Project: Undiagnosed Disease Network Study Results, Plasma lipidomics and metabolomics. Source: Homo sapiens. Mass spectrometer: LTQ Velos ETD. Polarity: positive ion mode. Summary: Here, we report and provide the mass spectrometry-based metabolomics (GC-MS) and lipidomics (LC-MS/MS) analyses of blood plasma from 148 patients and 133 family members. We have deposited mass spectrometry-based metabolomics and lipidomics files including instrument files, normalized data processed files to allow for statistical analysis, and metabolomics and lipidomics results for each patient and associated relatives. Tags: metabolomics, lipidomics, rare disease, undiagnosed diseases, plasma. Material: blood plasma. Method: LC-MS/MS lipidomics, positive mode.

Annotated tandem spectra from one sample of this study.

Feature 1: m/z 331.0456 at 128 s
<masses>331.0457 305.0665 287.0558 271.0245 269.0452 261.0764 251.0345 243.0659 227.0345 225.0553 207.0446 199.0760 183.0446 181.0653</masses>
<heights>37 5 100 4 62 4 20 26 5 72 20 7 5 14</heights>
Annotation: Precursor ion composition C16H11O8+; no structure assigned.
Assigned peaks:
  181.0653 C13H9O+ (loss of C3H2O7)
  183.0446 C12H7O2+ (loss of C4H4O6)
  199.0760 C13H11O2+ (loss of C3O6)
  225.0553 C14H9O3+ (loss of C2H2O5)
  227.0345 C13H7O4+ (loss of C3H4O4)
  243.0659 C14H11O4+ (loss of C2O4)
  269.0452 C15H9O5+ (loss of CH2O3)
  287.0558 C15H11O6+ (loss of CO2)
  331.0457 precursor

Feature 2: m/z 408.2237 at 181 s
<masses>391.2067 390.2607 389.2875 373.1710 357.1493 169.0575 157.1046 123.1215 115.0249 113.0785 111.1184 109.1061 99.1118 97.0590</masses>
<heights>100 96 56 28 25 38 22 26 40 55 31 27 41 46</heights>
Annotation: Not annotated.

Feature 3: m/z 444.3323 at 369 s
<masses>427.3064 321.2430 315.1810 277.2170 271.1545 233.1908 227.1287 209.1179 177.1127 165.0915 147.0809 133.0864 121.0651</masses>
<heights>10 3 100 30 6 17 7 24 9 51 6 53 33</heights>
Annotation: Composition C24H46NO6+; not identified further. Class: Benzene and substituted derivatives. Estimated probability 1.00.
Assigned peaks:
  121.0651 C8H9O+
  147.0809 C10H11O+
  165.0915 C10H13O2+
  209.1179 C12H17O3+
  227.1287 C12H19O4+
  233.1908 C16H25O+
  271.1545 C14H23O5+ (loss of C10H23NO)
  315.1810 C16H27O6+ (loss of C8H19N)
  427.3064 C24H43O6+ (loss of NH3)

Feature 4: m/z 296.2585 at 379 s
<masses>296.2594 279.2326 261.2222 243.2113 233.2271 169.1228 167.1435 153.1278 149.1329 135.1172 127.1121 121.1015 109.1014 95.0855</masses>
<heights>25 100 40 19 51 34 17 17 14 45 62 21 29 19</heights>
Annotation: Composition C18H34NO2+; not identified further. Estimated probability 0.98.
Assigned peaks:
  95.0855 C7H11+
  109.1014 C8H13+ (loss of C10H21NO2)
  121.1015 C9H13+ (loss of C9H21NO2)
  127.1121 C8H15O+ (loss of C10H19NO)
  135.1172 C10H15+ (loss of C8H19NO2)
  149.1329 C11H17+ (loss of C7H17NO2)
  153.1278 C10H17O+ (loss of C8H17NO)
  167.1435 C11H19O+ (loss of C7H15NO)
  169.1228 C10H17O2+ (loss of C8H17N)
  233.2271 C17H29+ (loss of CH5NO2)
  243.2113 C18H27+ (loss of 2 H2O + NH3)
  261.2222 C18H29O+ (loss of H2O + NH3)
  279.2326 C18H31O2+ (loss of NH3)
  296.2594 precursor

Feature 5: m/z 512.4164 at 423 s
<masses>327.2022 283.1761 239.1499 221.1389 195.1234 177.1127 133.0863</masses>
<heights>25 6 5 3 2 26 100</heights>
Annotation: Likely formula C26H54O8 ([M+NH4]+, ion C26H58NO8+). Class: Organooxygen compounds. Estimated probability 0.96.
Possible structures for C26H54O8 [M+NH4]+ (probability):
  Dodecylheptaglycol, CCCCCCCCCCCCOCCOCCOCCOCCOCCOCCOCCO, p=38%
  CCCCCCCCCCC(C)OCCOCCOCCOCCOCCOCCOCCO (in silico), p=4%
  CCCCCCCC(CCCC)OCCOCCOCCOCCOCCOCCOCCO, p=4%
  none of these, p=54%
Assigned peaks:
  133.0863 C6H13O3+
  177.1127 C8H17O4+
  239.1499 C10H23O6+
  283.1761 C12H27O7+
  327.2022 C14H31O8+ (loss of C12H27N)

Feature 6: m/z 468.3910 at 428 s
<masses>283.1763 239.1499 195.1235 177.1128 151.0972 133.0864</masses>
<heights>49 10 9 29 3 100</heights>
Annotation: Likely formula C24H50O7 ([M+NH4]+, ion C24H54NO7+). Class: Organooxygen compounds. Estimated probability 0.96.
Possible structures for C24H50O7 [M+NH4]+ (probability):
  Hexaethylene glycol monododecyl ether, CCCCCCCCCCCCOCCOCCOCCOCCOCCOCCO, p=30%
  CCCCCCCCCCC(C)OCCOCCOCCOCCOCCOCCO (in silico), p=7%
  CC(C)CC(C)CC(CC(C)C)OCCOCCOCCOCCOCCOCCO, p=7%
  none of these, p=56%
Assigned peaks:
  195.1235 C8H19O5+
  239.1499 C10H23O6+
  283.1763 C12H27O7+ (loss of C12H27N)

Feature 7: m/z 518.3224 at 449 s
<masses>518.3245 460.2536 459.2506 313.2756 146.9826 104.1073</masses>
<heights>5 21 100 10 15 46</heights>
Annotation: [M+Na]+ of LPC 16:0, C24H50NO7P. Estimated probability 0.96.
Assigned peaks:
  104.1073 C5H14NO+
  146.9826 C2H5NaO4P+
  313.2756 C19H37O3+
  459.2506 C21H41NaO7P+ (loss of C3H9N)
  518.3245 precursor

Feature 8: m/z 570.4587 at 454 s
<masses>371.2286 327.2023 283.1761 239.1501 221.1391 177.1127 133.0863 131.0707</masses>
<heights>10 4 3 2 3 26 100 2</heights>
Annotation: Likely formula C29H60O9 ([M+NH4]+, ion C29H64NO9+). Class: Organooxygen compounds. Estimated probability 0.92.
Possible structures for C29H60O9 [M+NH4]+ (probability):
  CCCCCCCCCCCC(C)OCCOCCOCCOCCOCCOCCOCCOCCO, p=27%
  CCCCCCCCCCCCCOCCOCCOCCOCCOCCOCCOCCOCCO, p=18%
  none of these, p=55%
Assigned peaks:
  133.0863 C6H13O3+
  177.1127 C8H17O4+
  371.2286 C16H35O9+ (loss of C13H29N)

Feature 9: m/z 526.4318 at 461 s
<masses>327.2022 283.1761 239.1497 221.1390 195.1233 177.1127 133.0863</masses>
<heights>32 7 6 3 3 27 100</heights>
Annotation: Likely formula C27H56O8 ([M+NH4]+, ion C27H60NO8+). Class: Organooxygen compounds. Estimated probability 0.98.
Possible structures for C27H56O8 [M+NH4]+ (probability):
  CCCCCCCCCCCCCOCCOCCOCCOCCOCCOCCOCCO, p=17%
  CCCCCCCCCCCC(C)OCCOCCOCCOCCOCCOCCOCCO (in silico), p=9%
  none of these, p=74%
Assigned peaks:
  239.1497 C10H23O6+
  283.1761 C12H27O7+
  327.2022 C14H31O8+ (loss of C13H29N)

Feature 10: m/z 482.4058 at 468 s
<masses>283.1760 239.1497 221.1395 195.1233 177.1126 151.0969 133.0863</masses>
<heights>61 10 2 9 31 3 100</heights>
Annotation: Likely formula C25H52O7 ([M+NH4]+, ion C25H56NO7+). Class: Organooxygen compounds. Estimated probability 0.90.
Possible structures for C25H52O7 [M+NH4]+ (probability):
  CCCCCCCCCCCCCOCCOCCOCCOCCOCCOCCO, p=24%
  CCCCCCCCCCCC(C)OCCOCCOCCOCCOCCOCCO (in silico), p=8%
  none of these, p=68%
Assigned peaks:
  195.1233 C8H19O5+
  239.1497 C10H23O6+
  283.1760 C12H27O7+ (loss of C13H29N)

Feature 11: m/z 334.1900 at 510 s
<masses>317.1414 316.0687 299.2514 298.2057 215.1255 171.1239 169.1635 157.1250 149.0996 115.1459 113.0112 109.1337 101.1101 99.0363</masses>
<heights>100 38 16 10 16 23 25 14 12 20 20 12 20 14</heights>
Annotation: No confident match or formula.

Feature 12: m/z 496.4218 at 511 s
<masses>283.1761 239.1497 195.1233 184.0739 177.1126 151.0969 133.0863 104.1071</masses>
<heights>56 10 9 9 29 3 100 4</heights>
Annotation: Likely formula C26H54O7 ([M+NH4]+, ion C26H58NO7+). Class: Organooxygen compounds. Estimated probability 0.96.
Possible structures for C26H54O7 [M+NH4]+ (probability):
  3,6,9,12,15,18-Hexaoxadotriacontan-1-ol, CCCCCCCCCCCCCCOCCOCCOCCOCCOCCOCCO, p=43%
  CCCCCCCCCCCCC(C)OCCOCCOCCOCCOCCOCCO (in silico), p=7%
  none of these, p=50%
Assigned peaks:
  195.1233 C8H19O5+
  239.1497 C10H23O6+
  283.1761 C12H27O7+

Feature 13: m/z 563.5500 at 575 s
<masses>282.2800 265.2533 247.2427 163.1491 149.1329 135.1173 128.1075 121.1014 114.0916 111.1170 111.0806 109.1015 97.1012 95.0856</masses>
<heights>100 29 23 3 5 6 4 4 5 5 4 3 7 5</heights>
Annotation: Composition C36H71N2O2+; not identified further. Class: Fatty Acyls. Estimated probability 1.00.
Assigned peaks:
  95.0856 C7H11+
  97.1012 C7H13+
  111.1170 C8H15+
  114.0916 C6H12NO+
  135.1173 C10H15+
  149.1329 C11H17+
  247.2427 C18H31+
  265.2533 C18H33O+
  282.2800 C18H36NO+

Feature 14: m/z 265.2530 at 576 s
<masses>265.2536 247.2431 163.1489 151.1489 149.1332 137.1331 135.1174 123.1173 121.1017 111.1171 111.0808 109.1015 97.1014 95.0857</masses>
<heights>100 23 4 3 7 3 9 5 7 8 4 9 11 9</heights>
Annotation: Composition C18H33O+; not identified further. Class: Fatty Acyls. Estimated probability 1.00. May be an in-source fragment of 13.
Assigned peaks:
  95.0857 C7H11+ (loss of C11H22O)
  97.1014 C7H13+ (loss of C11H20O)
  109.1015 C8H13+ (loss of C10H20O)
  111.0808 C7H11O+ (loss of C11H22)
  111.1171 C8H15+ (loss of C10H18O)
  121.1017 C9H13+ (loss of C9H20O)
  123.1173 C9H15+ (loss of C9H18O)
  135.1174 C10H15+ (loss of C8H18O)
  137.1331 C10H17+ (loss of C8H16O)
  149.1332 C11H17+ (loss of C7H16O)
  151.1489 C11H19+ (loss of C7H14O)
  163.1489 C12H19+ (loss of C6H14O)
  247.2431 C18H31+ (loss of H2O)
  265.2536 precursor

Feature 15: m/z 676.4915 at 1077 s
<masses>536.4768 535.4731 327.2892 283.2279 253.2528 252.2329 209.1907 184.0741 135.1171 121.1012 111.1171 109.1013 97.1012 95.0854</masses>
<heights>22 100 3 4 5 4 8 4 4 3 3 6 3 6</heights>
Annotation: phosphatidylethanolamine; PE 31:1; C36H70NO8P; [M+H]+.
Assigned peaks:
  95.0854 C7H11+
  109.1013 C8H13+
  135.1171 C10H15+
  209.1907 C14H25O+
  252.2329 C16H30NO+
  253.2528 C17H33O+
  283.2279 C17H31O3+
  535.4731 C34H63O4+ (loss of C2H8NO4P)

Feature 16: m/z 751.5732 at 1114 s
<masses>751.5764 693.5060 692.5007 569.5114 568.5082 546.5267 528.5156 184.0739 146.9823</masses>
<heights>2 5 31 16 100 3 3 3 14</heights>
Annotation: Likely formula C41H81N2O6P ([M+Na]+, ion C41H81N2NaO6P+). Class: Sphingolipids. Estimated probability 0.95.
Assigned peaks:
  146.9823 C2H5NaO4P+
  692.5007 C38H72NNaO6P+ (loss of C3H9N)
  751.5764 precursor

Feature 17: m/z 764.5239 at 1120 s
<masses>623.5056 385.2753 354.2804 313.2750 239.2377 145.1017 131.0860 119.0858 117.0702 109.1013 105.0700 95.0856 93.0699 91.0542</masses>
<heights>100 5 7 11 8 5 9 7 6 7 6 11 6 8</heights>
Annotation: PE 38:6, C43H74NO8P, [M+H]+; phosphatidylethanolamine by its class-specific fragments.
Assigned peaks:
  91.0542 C7H7+
  93.0699 C7H9+
  95.0856 C7H11+
  105.0700 C8H9+
  109.1013 C8H13+
  117.0702 C9H9+
  119.0858 C9H11+
  131.0860 C10H11+
  145.1017 C11H13+
  239.2377 C16H31O+
  313.2750 C19H37O3+
  354.2804 C24H36NO+
  385.2753 C25H37O3+
  623.5056 C41H67O4+ (loss of C2H8NO4P)

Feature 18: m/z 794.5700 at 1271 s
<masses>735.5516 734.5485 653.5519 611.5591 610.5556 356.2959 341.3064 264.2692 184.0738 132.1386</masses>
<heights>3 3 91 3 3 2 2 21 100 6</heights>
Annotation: Composition C45H81NO8P+; not identified further. Class: Glycerophospholipids. Estimated probability 0.98.
Assigned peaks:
  132.1386 C7H18NO+
  184.0738 C5H15NO4P+
  264.2692 C18H34N+
  653.5519 C43H73O4+ (loss of C2H8NO4P)

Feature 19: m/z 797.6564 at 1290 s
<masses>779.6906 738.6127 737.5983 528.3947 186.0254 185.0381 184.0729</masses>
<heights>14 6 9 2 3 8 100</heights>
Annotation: Formula only (level 4): ion C46H90N2O6P+; adduct uncertain.
Assigned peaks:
  184.0729 C5H15NO4P+
  737.5983 C43H82N2O5P+ (loss of C3H8O)

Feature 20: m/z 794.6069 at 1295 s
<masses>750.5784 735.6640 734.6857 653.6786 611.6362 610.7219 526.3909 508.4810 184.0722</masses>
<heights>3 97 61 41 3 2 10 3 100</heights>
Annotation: Lipid: PC O-38:5 (C46H84NO7P, [M+H]+). Sum composition; the individual chains are not resolved.

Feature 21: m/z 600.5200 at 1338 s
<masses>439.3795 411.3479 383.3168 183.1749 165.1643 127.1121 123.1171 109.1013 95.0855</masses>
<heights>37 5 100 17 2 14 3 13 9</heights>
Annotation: triacylglycerol; TG 32:0; C35H66O6; [M+NH4]+. Sum composition; the individual chains are not resolved.
Assigned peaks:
  95.0855 C7H11+
  109.1013 C8H13+
  127.1121 C8H15O+
  183.1749 C12H23O+
  383.3168 C23H43O4+
  411.3479 C25H47O4+ (loss of C10H23NO2)
  439.3795 C27H51O4+ (loss of C8H19NO2)

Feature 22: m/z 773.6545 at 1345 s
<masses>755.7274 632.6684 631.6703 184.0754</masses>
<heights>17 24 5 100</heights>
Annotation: [M+H]+ of SM 39:1;O2, C44H89N2O6P. Estimated probability 0.92.
Assigned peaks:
  184.0754 C12H10NO+

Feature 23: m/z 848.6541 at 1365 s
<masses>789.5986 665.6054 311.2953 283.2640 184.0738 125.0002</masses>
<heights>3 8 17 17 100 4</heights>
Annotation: [M+H]+ of PC O-42:6, C50H90NO7P (rule-based lipid annotation).
Assigned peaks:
  184.0738 C5H15NO4P+
  283.2640 C18H35O2+
  311.2953 C20H39O2+
  665.6054 C49H77+ (loss of CH14NO7P)

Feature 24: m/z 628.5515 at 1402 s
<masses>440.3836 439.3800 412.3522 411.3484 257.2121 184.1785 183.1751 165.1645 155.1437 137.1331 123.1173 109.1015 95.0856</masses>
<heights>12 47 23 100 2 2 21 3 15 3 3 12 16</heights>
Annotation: Level 3: TG 34:0 | C37H70O6 | [M+NH4]+. Sum composition; the individual chains are not resolved.
Assigned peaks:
  95.0856 C7H11+
  109.1015 C8H13+
  155.1437 C10H19O+
  183.1751 C12H23O+
  411.3484 C25H47O4+
  439.3800 C27H51O4+ (loss of C10H23NO2)

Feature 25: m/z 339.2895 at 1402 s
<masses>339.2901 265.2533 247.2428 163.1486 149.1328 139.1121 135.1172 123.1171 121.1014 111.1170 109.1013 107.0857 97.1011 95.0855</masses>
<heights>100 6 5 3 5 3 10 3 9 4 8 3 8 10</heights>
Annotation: Composition C21H39O3+; not identified further. Estimated probability 1.00.
Assigned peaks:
  95.0855 C7H11+
  97.1011 C7H13+
  107.0857 C8H11+
  109.1013 C8H13+
  111.1170 C8H15+
  121.1014 C9H13+
  123.1171 C9H15+
  135.1172 C10H15+
  139.1121 C9H15O+
  149.1328 C11H17+ (loss of C10H22O3)
  163.1486 C12H19+ (loss of C9H20O3)
  247.2428 C18H31+ (loss of C3H8O3)
  265.2533 C18H33O+ (loss of C3H6O2)
  339.2901 precursor

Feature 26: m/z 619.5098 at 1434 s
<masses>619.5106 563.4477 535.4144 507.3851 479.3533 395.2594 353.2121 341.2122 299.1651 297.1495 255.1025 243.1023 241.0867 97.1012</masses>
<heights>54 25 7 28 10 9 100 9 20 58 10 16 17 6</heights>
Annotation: Level 4: C42H66O3 | [M+H]+.
Assigned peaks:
  97.1012 C7H13+
  241.0867 C15H13O3+
  243.1023 C15H15O3+
  255.1025 C16H15O3+
  297.1495 C19H21O3+
  299.1651 C19H23O3+
  341.2122 C22H29O3+
  353.2121 C23H29O3+
  395.2594 C26H35O3+
  479.3533 C32H47O3+ (loss of C10H20)
  507.3851 C34H51O3+ (loss of C8H16)
  535.4144 C36H55O3+ (loss of C6H12)
  563.4477 C38H59O3+ (loss of C4H8)
  619.5106 precursor

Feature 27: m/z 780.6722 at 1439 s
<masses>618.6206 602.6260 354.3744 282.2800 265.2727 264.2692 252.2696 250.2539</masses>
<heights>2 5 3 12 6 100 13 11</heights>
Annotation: Composition C47H90NO7+; not identified further. Class: Sphingolipids. Estimated probability 1.00.
Assigned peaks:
  250.2539 C17H32N+
  252.2696 C17H34N+
  264.2692 C18H34N+
  282.2800 C18H36NO+
  602.6260 C41H80NO+ (loss of C6H10O6)

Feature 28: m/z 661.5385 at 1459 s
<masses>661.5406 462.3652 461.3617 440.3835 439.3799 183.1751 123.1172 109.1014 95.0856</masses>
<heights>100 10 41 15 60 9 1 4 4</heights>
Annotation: Tentative composition C39H74NaO6+.
Assigned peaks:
  95.0856 C7H11+
  109.1014 C8H13+
  183.1751 C12H23O+
  439.3799 C27H51O4+
  461.3617 C27H50NaO4+
  661.5406 precursor

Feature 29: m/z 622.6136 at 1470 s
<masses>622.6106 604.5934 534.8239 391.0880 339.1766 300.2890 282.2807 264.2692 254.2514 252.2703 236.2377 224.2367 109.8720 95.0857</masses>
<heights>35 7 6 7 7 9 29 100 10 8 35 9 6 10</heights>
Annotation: Lipid: Cer 40:1;O2 (C40H79NO3, [M+H]+). Only the total of carbons and double bonds is known.
Assigned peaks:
  95.0857 C7H11+
  236.2377 C16H30N+
  264.2692 C18H34N+
  282.2807 C18H36NO+
  300.2890 C18H38NO2+
  622.6106 precursor

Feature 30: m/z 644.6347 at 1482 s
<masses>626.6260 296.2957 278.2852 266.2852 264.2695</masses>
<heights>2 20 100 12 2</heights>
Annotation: Composition C43H82NO2+; not identified further. Class: Sphingolipids. Estimated probability 1.00.
Assigned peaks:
  266.2852 C18H36N+
  278.2852 C19H36N+
  296.2957 C19H38NO+

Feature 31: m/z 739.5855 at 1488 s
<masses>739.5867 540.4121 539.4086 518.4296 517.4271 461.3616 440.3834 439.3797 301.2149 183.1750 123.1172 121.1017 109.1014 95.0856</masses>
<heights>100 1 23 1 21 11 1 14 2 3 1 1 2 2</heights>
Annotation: Likely formula C45H80O6 ([M+Na]+, ion C45H80NaO6+). Class: Glycerolipids. Estimated probability 0.97.
Assigned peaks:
  95.0856 C7H11+
  109.1014 C8H13+
  183.1750 C12H23O+
  301.2149 C18H30NaO2+
  439.3797 C27H51O4+
  517.4271 C33H57O4+
  539.4086 C33H56NaO4+
  739.5867 precursor

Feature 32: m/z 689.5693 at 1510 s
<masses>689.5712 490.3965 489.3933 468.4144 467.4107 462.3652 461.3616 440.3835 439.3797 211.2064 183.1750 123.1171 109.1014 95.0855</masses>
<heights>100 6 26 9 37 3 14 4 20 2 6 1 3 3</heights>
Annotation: Tentative composition C41H78NaO6+.
Assigned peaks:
  95.0855 C7H11+
  109.1014 C8H13+
  183.1750 C12H23O+
  211.2064 C14H27O+
  439.3797 C27H51O4+
  461.3616 C27H50NaO4+
  467.4107 C29H55O4+
  489.3933 C29H54NaO4+
  689.5712 precursor

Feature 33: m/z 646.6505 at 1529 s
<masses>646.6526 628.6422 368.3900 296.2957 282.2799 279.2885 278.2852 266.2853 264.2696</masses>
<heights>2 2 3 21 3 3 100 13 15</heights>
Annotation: Composition C43H84NO2+; not identified further. Class: Sphingolipids. Estimated probability 0.99.
Assigned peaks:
  264.2696 C18H34N+
  266.2853 C18H36N+
  278.2852 C19H36N+
  296.2957 C19H38NO+
  646.6526 precursor
